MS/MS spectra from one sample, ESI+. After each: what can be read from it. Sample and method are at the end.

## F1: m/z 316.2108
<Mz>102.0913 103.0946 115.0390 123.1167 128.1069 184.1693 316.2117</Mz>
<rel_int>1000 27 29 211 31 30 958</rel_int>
<assignment>"C5H12NO+" "" "" "C9H15+" "" "" "precursor"</assignment>
Interpretation: C16H30NO5+; most likely C16H29NO5 as [M+H]+. No structure assigned. Class: Fatty Acyls. RT = 1.8 min.
Possible structures for C16H29NO5 [M+H]+ (probability): COC(=O)CCC(=O)OCCN1C(C)(C)CC(O)CC1(C)C, p=11%; CC1(C)CC(OC(=O)CCCC(=O)O)CC(C)(C)N1CCO (in silico), p=3%; COC(=O)CCC(=O)OC1CC(C)(C)N(CCO)C(C)(C)C1 (in silico), p=3%; other, p=83%

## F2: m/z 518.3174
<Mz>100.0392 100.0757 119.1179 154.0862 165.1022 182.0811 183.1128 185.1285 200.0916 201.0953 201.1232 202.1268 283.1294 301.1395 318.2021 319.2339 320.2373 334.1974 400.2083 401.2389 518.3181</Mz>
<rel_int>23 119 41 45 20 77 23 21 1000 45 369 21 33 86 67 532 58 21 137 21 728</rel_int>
<assignment>"" "C5H10NO+" "C5H15N2O+" "C8H12NO2+" "" "C9H12NO3+" "" "" "C9H14NO4+" "" "C9H17N2O3+" "" "" "C13H21N2O6+" "C14H28N3O5+" "C14H31N4O4+" "" "" "C18H30N3O7+" "" "precursor"</assignment>
Interpretation: C23H44N5O8+; most likely C23H43N5O8 as [M+H]+. No structure assigned. RT = 2.1 min.
Possible structures for C23H43N5O8 [M+H]+ (probability): NCCCCCN(O)C(=O)CCC(=O)NCCCCCN(O)C(=O)CCC(=O)NCCCCC(=O)O (in silico), p=9%; CC(C)C(NC(=O)CCC(=O)N(O)CCCCCNC(=O)CCC(=O)N(O)CCCCCN)C(=O)O (in silico), p=8%; other, p=83%

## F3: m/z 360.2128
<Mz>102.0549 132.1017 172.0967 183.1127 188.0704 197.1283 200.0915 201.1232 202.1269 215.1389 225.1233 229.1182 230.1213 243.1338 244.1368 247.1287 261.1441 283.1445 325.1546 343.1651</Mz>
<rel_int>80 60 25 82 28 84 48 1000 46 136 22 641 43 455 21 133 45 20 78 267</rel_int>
<assignment>"C4H8NO2+" "C6H14NO2+" "" "C9H15N2O2+" "" "C10H17N2O2+" "C9H14NO4+" "C9H17N2O3+" "" "C10H19N2O3+" "" "C10H17N2O4+" "" "C11H19N2O4+" "" "C10H19N2O5+" "C11H21N2O5+" "" "" ""</assignment>
Interpretation: C16H30N3O6+; most likely C16H29N3O6 as [M+H]+. No structure assigned. RT = 2.1 min

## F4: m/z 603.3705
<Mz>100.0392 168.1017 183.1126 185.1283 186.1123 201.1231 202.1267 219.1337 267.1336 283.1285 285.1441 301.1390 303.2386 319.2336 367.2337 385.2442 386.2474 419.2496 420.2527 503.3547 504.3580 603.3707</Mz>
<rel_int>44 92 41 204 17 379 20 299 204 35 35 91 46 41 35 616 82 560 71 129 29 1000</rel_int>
<assignment>"C4H6NO2+" "C9H14NO2+" "C9H15N2O2+" "C9H17N2O2+" "" "C9H17N2O3+" "" "C9H19N2O4+" "C13H19N2O4+" "" "" "" "C14H31N4O3+" "C14H31N4O4+" "" "" "" "C18H35N4O7+" "" "C23H47N6O6+" "" "precursor"</assignment>
Interpretation: C27H51N6O9+; most likely C27H50N6O9 as [M+H]+. No structure assigned. RT = 2.2 min.
Possible structures for C27H50N6O9 [M+H]+ (probability): NCCCCCNC(=O)CCC(=O)N(O)CCCCCNC(=O)CCC(=O)N(O)CCCCCNC(=O)CCC(=O)O (in silico), p=12%; other, p=88%

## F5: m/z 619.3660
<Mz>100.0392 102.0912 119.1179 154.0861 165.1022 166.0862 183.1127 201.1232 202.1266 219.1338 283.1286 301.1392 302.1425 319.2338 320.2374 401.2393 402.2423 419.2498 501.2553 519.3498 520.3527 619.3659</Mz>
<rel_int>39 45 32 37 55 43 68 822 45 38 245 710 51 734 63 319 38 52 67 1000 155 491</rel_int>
<assignment>"" "" "" "" "" "" "" "C9H17N2O3+" "" "" "" "" "" "C14H31N4O4+" "" "" "" "" "" "C23H47N6O7+" "" "precursor"</assignment>
Interpretation: Formula C27H50N6O10, ion [M+H]+. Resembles Desferrioxamine G1 (NCCCCCN(O)C(=O)CCC(=O)NCCCCCN(O)C(=O)CCC(=O)NCCCCCN(O)C(=O)CCC(=O)O) but not peak for peak; possibly an isomer. Class: Lipids and lipid-like molecules > Fatty Acyls. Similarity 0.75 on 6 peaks. RT = 2.3 min

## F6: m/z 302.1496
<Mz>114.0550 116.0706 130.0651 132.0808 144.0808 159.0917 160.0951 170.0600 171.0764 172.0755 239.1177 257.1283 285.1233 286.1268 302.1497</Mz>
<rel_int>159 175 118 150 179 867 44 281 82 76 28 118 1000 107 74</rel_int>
<assignment>"" "" "" "C9H10N+" "C10H10N+" "C10H11N2+" "" "C11H8NO+" "" "" "" "C15H17N2O2+" "C16H17N2O3+" "" "precursor"</assignment>
Interpretation: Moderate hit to trp-pro, NC(Cc1c[nH]c2ccccc12)C(=O)N1CCCC1C(=O)O; C16H19N3O3 as [M+H]+. The formula is firmer than the structure. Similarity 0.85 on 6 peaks. RT = 2.4 min

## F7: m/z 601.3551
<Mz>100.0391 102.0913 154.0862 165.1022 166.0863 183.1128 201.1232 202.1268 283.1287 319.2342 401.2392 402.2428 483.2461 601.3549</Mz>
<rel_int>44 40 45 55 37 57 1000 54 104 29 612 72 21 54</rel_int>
<assignment>"C4H6NO2+" "C5H12NO+" "C8H12NO2+" "C9H13N2O+" "C9H12NO2+" "C9H15N2O2+" "C9H17N2O3+" "" "" "C14H31N4O4+" "C18H33N4O6+" "" "C22H35N4O8+" "precursor"</assignment>
Interpretation: Neutral formula C27H48N6O9 ([M+H]+); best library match deferrioxamine E, SMILES O=C1CCC(=O)N(O)CCCCCNC(=O)CCC(=O)N(O)CCCCCNC(=O)CCC(=O)N(O)CCCCCN1. A positional isomer or stereoisomer could give the same spectrum. RT = 2.6 min

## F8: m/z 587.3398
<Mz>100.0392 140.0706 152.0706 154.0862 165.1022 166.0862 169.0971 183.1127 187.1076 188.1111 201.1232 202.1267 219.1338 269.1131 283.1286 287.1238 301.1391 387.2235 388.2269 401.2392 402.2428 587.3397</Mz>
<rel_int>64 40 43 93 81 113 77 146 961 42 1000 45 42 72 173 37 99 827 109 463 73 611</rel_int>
<assignment>"C4H6NO2+" "C7H10NO2+" "C8H10NO2+" "C8H12NO2+" "C9H13N2O+" "C9H12NO2+" "C8H13N2O2+" "C9H15N2O2+" "C8H15N2O3+" "" "C9H17N2O3+" "" "C9H19N2O4+" "" "" "" "" "C17H31N4O6+" "" "C18H33N4O6+" "" "precursor"</assignment>
Interpretation: [M+H]+, C26H46N6O9, O=C1CCC(=O)N(O)CCCCCNC(=O)CCC(=O)N(O)CCCCNC(=O)CCC(=O)N(O)CCCCCN1, desmethylenylnocardamine [level 2]. (Macrolactams). RT = 2.7 min

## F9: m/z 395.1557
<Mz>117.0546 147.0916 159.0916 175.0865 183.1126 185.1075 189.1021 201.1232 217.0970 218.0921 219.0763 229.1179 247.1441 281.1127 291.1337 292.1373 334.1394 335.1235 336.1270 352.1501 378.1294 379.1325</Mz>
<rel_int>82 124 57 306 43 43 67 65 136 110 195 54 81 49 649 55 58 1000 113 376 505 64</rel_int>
<assignment>"C5H9O3+" "C9H11N2+" "C10H11N2+" "C10H11N2O+" "C9H15N2O2+" "C12H13N2+" "C11H13N2O+" "C9H17N2O3+" "C12H13N2O2+" "C11H12N3O2+" "C11H11N2O3+" "C10H17N2O4+" "C14H19N2O2+" "C13H17N2O5+" "C15H19N2O4+" "" "C16H20N3O5+" "C16H19N2O6+" "" "C16H22N3O6+" "C17H20N3O7+" ""</assignment>
Interpretation: C17H23N4O7+; most likely C17H22N4O7 as [M+H]+. No structure assigned. RT = 2.7 min.
Possible structures for C17H22N4O7 [M+H]+ (probability): Cc1cc2nc(C(=O)NC(N)=O)c(=O)n(CC(O)C(O)C(O)CO)c2cc1C (in silico), p=11%; other, p=89%

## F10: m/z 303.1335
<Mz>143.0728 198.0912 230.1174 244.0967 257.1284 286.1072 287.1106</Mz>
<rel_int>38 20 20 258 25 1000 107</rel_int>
<assignment>"" "" "" "C14H14NO3+" "" "C16H16NO4+" ""</assignment>
Interpretation: C16H19N2O4+; most likely C16H18N2O4 as [M+H]+. No structure assigned. RT = 2.8 min

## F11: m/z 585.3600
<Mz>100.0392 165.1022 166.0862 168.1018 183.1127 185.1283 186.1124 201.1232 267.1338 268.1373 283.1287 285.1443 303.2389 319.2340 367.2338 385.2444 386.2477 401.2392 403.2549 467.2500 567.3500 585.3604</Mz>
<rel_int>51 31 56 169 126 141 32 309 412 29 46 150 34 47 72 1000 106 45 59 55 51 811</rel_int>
<assignment>"C4H6NO2+" "C9H13N2O+" "C9H12NO2+" "C9H14NO2+" "C9H15N2O2+" "C9H17N2O2+" "C9H16NO3+" "C9H17N2O3+" "" "" "" "" "C14H31N4O3+" "C14H31N4O4+" "" "C18H33N4O5+" "" "C18H33N4O6+" "C18H35N4O6+" "C22H35N4O7+" "" "precursor"</assignment>
Interpretation: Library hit: dehydroxynocardamine; C27H48N6O8; [M+H]+; O=C1CCC(=O)NCCCCCN(O)C(=O)CCC(=O)NCCCCCN(O)C(=O)CCC(=O)NCCCCCN1. Class: Macrolactams. RT = 2.8 min

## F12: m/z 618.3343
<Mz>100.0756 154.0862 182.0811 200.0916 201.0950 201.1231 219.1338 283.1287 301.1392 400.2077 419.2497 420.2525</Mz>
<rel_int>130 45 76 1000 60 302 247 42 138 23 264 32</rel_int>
<assignment>"C5H10NO+" "C8H12NO2+" "C9H12NO3+" "C9H14NO4+" "" "C9H17N2O3+" "C9H19N2O4+" "C13H19N2O5+" "C13H21N2O6+" "" "C18H35N4O7+" ""</assignment>
Interpretation: C27H48N5O11+; most likely C27H47N5O11 as [M+H]+. No structure assigned. Class: Fatty Acyls. RT = 2.8 min

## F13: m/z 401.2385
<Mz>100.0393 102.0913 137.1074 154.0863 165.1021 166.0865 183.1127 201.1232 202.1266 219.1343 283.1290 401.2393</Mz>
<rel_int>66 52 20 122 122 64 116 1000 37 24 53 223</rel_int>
<assignment>"C4H6NO2+" "" "C8H13N2+" "C8H12NO2+" "C9H13N2O+" "C9H12NO2+" "C9H15N2O2+" "C9H17N2O3+" "" "C9H19N2O4+" "C13H19N2O5+" "precursor"</assignment>
Interpretation: [M+H]+ of C18H32N4O6. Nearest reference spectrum Bisucaberin, O=C1CCC(=O)N(O)CCCCCNC(=O)CCC(=O)N(O)CCCCCN1; the fit is partial, so an isomer is as likely. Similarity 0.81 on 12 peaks. RT = 3.0 min

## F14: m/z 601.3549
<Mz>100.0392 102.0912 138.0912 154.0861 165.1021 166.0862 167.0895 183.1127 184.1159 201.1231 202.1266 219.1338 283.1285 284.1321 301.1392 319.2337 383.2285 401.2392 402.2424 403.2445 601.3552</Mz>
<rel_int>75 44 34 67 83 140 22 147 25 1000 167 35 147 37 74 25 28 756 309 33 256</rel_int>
<assignment>"C4H6NO2+" "C5H12NO+" "C8H12NO+" "C8H12NO2+" "C9H13N2O+" "C9H12NO2+" "" "C9H15N2O2+" "" "C9H17N2O3+" "" "C9H19N2O4+" "" "" "" "C14H31N4O4+" "" "C18H33N4O6+" "" "" "precursor"</assignment>
Interpretation: [M+H]+, C27H48N6O9, O=C1CCC(=O)N(O)CCCCCNC(=O)CCC(=O)N(O)CCCCCNC(=O)CCC(=O)N(O)CCCCCN1, deferrioxamine E [level 2]. RT = 3.0 min

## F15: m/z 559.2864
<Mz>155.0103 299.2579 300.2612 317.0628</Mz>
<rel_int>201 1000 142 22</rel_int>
<assignment>"C3H8O5P+" "C18H35O3+" "" ""</assignment>
Interpretation: Composition C24H48O12P+; not identified further. Class: Glycerophospholipids. RT = 6.9 min

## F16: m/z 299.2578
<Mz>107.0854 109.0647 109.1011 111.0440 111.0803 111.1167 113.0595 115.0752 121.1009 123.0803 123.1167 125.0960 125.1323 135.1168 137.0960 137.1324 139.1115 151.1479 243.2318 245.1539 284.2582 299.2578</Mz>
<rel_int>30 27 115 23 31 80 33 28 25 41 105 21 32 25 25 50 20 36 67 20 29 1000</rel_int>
<assignment>"C8H11+" "C7H9O+" "C8H13+" "C6H7O2+" "C7H11O+" "C8H15+" "C6H9O2+" "C6H11O2+" "C9H13+" "C8H11O+" "C9H15+" "C8H13O+" "C9H17+" "C10H15+" "C9H13O+" "C10H17+" "C9H15O+" "C11H19+" "C15H31O2+" "" "" "precursor"</assignment>
Interpretation: Composition C18H35O3+; not identified further. RT = 7.1 min

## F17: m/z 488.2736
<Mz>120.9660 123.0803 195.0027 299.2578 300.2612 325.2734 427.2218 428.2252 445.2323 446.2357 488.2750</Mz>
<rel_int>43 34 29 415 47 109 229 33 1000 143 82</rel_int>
<assignment>"" "" "" "C18H35O3+" "" "C20H37O3+" "C20H37NaO6P+" "" "C20H39NaO7P+" "" "precursor"</assignment>
Interpretation: C22H44NNaO7P+; most likely C22H44NO7P as [M+Na]+. No structure assigned. Class: Glycerophospholipids. RT = 7.2 min

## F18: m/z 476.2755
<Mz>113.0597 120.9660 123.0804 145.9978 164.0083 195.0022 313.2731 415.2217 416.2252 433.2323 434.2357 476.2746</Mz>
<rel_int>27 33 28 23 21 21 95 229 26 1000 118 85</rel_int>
<assignment>"" "" "" "C2H6NNaO3P+" "C2H8NNaO4P+" "C3H9NaO6P+" "C19H37O3+" "C19H37NaO6P+" "" "C19H39NaO7P+" "" "precursor"</assignment>
Interpretation: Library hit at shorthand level: LPE 16:0 | C21H44NO7P | [M+Na]+. Compound class: lysophosphatidylethanolamine. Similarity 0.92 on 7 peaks. RT = 7.2 min

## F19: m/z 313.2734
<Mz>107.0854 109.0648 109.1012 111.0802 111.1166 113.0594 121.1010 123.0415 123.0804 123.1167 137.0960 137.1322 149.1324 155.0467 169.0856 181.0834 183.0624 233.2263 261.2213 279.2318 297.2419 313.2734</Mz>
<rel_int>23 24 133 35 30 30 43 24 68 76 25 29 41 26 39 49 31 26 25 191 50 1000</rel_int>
<assignment>"C8H11+" "C7H9O+" "C8H13+" "C7H11O+" "C8H15+" "C6H9O2+" "C9H13+" "" "C8H11O+" "C9H15+" "C9H13O+" "C10H17+" "C11H17+" "" "" "" "" "C17H29+" "C18H29O+" "C18H31O2+" "C18H33O3+" "precursor"</assignment>
Interpretation: Composition C19H37O3+; not identified further. RT = 7.3 min

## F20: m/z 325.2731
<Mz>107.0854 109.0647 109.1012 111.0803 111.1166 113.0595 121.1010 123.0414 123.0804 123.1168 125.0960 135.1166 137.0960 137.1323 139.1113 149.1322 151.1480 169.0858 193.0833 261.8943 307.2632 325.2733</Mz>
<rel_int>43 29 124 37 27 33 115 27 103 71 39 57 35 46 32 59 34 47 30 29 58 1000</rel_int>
<assignment>"C8H11+" "C7H9O+" "C8H13+" "C7H11O+" "C8H15+" "C6H9O2+" "C9H13+" "" "C8H11O+" "C9H15+" "C8H13O+" "C10H15+" "C9H13O+" "C10H17+" "C9H15O+" "C11H17+" "C11H19+" "C9H13O3+" "" "" "C20H35O2+" "precursor"</assignment>
Interpretation: Composition C20H37O3+; not identified further. RT = 7.5 min

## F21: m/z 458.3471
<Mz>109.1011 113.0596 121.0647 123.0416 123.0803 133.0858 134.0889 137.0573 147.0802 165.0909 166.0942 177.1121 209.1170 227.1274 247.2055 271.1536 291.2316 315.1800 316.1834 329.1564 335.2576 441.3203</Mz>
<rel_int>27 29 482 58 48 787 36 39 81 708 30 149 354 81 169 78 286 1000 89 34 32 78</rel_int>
<assignment>"" "" "C8H9O+" "" "C8H11O+" "" "" "" "C10H11O+" "C10H13O2+" "" "" "C12H17O3+" "C12H19O4+" "C17H27O+" "C14H23O5+" "" "C16H27O6+" "" "" "" "C25H45O6+"</assignment>
Interpretation: C25H48NO6+; most likely C25H44O6 as [M+NH4]+. No structure assigned. Class: Benzene and substituted derivatives. RT = 7.7 min.
Possible structures for C25H44O6 [M+NH4]+ (probability): CCCCCCC(C)(C)c1ccc(OCCOCCOCCOCCOCCO)cc1, p=43%; CCCCCCCCCc1ccc(OCCOCCOCCOCCOCCO)cc1, p=11%; CCCCCC(C)(CC)c1ccc(OCCOCCOCCOCCOCCO)cc1, p=4%; CCC(C)CCC(CC)c1ccc(OCCOCCOCCOCCOCCO)cc1, p=4%; other, p=38%

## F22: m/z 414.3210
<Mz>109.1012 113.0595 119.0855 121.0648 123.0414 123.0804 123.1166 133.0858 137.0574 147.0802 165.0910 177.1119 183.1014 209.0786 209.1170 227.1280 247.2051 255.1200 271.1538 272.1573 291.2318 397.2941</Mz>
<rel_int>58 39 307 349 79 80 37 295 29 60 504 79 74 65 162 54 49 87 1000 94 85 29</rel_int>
<assignment>"C8H13+" "" "C9H11+" "C8H9O+" "" "C8H11O+" "" "" "" "C10H11O+" "C10H13O2+" "" "C10H15O3+" "" "C12H17O3+" "C12H19O4+" "" "" "C14H23O5+" "" "" ""</assignment>
Interpretation: C23H44NO5+; most likely C23H40O5 as [M+NH4]+. No structure assigned. RT = 7.8 min.
Possible structures for C23H40O5 [M+NH4]+ (probability): CCCCCCC(C)(C)c1ccc(OCCOCCOCCOCCO)cc1, p=8%; nonoxynol 4, CCCCCCCCCc1ccc(OCCOCCOCCOCCO)cc1, p=6%; other, p=86%

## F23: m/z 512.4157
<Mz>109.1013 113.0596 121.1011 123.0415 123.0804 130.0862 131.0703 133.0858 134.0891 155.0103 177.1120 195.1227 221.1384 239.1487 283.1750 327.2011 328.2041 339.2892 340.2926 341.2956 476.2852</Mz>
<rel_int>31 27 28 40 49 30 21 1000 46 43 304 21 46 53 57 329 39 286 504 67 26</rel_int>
<assignment>"" "" "" "" "C8H11O+" "" "" "C6H13O3+" "" "" "C8H17O4+" "" "C10H21O5+" "C10H23O6+" "C12H27O7+" "C14H31O8+" "" "" "" "" ""</assignment>
Interpretation: C26H58NO8+; most likely C26H54O8 as [M+NH4]+. No structure assigned. RT = 7.8 min.
Possible structures for C26H54O8 [M+NH4]+ (probability): Dodecylheptaglycol, CCCCCCCCCCCCOCCOCCOCCOCCOCCOCCOCCO, p=38%; CCCCCCCCCCC(C)OCCOCCOCCOCCOCCOCCOCCO (in silico), p=4%; CCCCCCCC(CCCC)OCCOCCOCCOCCOCCOCCOCCO, p=4%; other, p=54%

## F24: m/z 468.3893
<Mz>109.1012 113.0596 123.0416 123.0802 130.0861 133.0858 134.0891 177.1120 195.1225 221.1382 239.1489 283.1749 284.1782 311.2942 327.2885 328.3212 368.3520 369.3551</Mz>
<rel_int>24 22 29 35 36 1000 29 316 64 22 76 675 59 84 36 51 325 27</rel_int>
<assignment>"" "" "" "" "" "" "" "" "C8H19O5+" "" "C10H23O6+" "C12H27O7+" "" "" "" "" "C23H46NO2+" ""</assignment>
Interpretation: Composition C24H54NO7+; not identified further. Class: Organooxygen compounds. RT = 7.8 min

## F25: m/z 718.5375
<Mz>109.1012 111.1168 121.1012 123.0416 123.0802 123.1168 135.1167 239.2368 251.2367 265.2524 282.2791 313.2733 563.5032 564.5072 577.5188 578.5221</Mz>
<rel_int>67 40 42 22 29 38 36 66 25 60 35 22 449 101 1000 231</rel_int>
<assignment>"C8H13+" "" "C9H13+" "" "" "" "" "C16H31O+" "" "C18H33O+" "" "" "C36H67O4+" "" "C37H69O4+" ""</assignment>
Interpretation: phosphatidylethanolamine; PE 34:1; C39H76NO8P; [M+H]+. RT = 8.0 min

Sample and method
Organism or sample type: Streptomyces sp.
Acquired on: Q Exactive
Preparation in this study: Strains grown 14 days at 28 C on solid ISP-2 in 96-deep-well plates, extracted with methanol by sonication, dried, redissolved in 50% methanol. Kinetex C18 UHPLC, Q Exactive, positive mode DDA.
Method: C18 reversed phase, positive mode DDA, Q Exactive
Medium: ISP-2 agar
Material: culture extract
Time: 14 days
Extract: methanol
Study: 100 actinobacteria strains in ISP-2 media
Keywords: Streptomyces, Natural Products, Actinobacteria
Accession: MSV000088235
